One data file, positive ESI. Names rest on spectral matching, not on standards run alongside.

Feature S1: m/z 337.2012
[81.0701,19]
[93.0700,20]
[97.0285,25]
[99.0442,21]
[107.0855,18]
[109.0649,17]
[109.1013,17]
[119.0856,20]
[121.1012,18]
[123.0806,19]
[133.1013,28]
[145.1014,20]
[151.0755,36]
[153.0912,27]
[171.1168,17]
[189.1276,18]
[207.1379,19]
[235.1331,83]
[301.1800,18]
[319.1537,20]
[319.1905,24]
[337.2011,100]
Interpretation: Ion formula probably C19H29O5+. (p = 0.84). Retention time: 480 s.
Assigned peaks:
m/z 337.2011 precursor
m/z 319.1905 C19H27O4+ (H2O lost)
m/z 301.1800 C19H25O3+ (2 H2O lost)
m/z 235.1331 C14H19O3+
m/z 207.1379 C13H19O2+
m/z 189.1276 C13H17O+
m/z 171.1168 C13H15+
m/z 153.0912 C9H13O2+
m/z 151.0755 C9H11O2+
m/z 145.1014 C11H13+
m/z 133.1013 C10H13+
m/z 123.0806 C8H11O+
m/z 121.1012 C9H13+
m/z 119.0856 C9H11+
m/z 109.1013 C8H13+
m/z 109.0649 C7H9O+
m/z 107.0855 C8H11+
m/z 99.0442 C5H7O2+
m/z 97.0285 C5H5O2+
m/z 93.0700 C7H9+
m/z 81.0701 C6H9+

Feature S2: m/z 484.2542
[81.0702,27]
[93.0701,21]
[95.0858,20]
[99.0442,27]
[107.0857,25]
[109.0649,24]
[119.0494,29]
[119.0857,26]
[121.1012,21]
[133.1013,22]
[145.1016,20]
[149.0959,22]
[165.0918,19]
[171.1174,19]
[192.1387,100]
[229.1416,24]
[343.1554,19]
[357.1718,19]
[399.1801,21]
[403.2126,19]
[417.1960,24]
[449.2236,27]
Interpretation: The ion is C24H38NO9+. (p = 0.97). Retention time: 475 s.
Assigned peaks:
m/z 403.2126 C23H31O6+ (CH7NO3 lost)
m/z 399.1801 C23H27O6+ (CH11NO3 lost)
m/z 192.1387 C12H18NO+
m/z 171.1174 C13H15+
m/z 165.0918 C10H13O2+
m/z 149.0959 C10H13O+
m/z 145.1016 C11H13+
m/z 133.1013 C10H13+
m/z 121.1012 C9H13+
m/z 119.0857 C9H11+
m/z 119.0494 C8H7O+
m/z 109.0649 C7H9O+
m/z 107.0857 C8H11+
m/z 99.0442 C5H7O2+
m/z 95.0858 C7H11+
m/z 93.0701 C7H9+
m/z 81.0702 C6H9+

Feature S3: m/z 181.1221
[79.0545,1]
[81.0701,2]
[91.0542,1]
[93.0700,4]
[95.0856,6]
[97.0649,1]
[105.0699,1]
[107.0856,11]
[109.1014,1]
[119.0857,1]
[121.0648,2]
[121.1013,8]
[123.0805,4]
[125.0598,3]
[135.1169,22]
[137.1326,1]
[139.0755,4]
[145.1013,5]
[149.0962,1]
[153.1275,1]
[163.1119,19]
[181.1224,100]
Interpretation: Neutral formula C11H16O2 ([M+H]+); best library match Dihydroactinidiolide, SMILES CC1(C)CCCC2(C)OC(=O)C=C12. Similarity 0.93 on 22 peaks. Retention time: 478 s.
Assigned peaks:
m/z 181.1224 precursor
m/z 163.1119 C11H15O+ (H2O lost)
m/z 153.1275 C10H17O+ (CO lost)
m/z 145.1013 C11H13+ (2 H2O lost)
m/z 139.0755 C8H11O2+ (C3H6 lost)
m/z 137.1326 C10H17+ (CO2 lost)
m/z 135.1169 C10H15+ (CH2O2 lost)
m/z 125.0598 C7H9O2+ (C4H8 lost)
m/z 123.0805 C8H11O+ (C3H6O lost)
m/z 121.1013 C9H13+ (C2H4O2 lost)
m/z 121.0648 C8H9O+ (C3H8O lost)
m/z 119.0857 C9H11+ (C2H6O2 lost)
m/z 109.1014 C8H13+ (C3H4O2 lost)
m/z 107.0856 C8H11+ (C3H6O2 lost)
m/z 105.0699 C8H9+ (C3H8O2 lost)
m/z 97.0649 C6H9O+ (C5H8O lost)
m/z 95.0856 C7H11+ (C4H6O2 lost)
m/z 93.0700 C7H9+ (C4H8O2 lost)
m/z 91.0542 C7H7+ (C4H10O2 lost)
m/z 81.0701 C6H9+
m/z 79.0545 C6H7+

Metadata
Source given for the study: environmental samples
Instrument: Q Exactive
Study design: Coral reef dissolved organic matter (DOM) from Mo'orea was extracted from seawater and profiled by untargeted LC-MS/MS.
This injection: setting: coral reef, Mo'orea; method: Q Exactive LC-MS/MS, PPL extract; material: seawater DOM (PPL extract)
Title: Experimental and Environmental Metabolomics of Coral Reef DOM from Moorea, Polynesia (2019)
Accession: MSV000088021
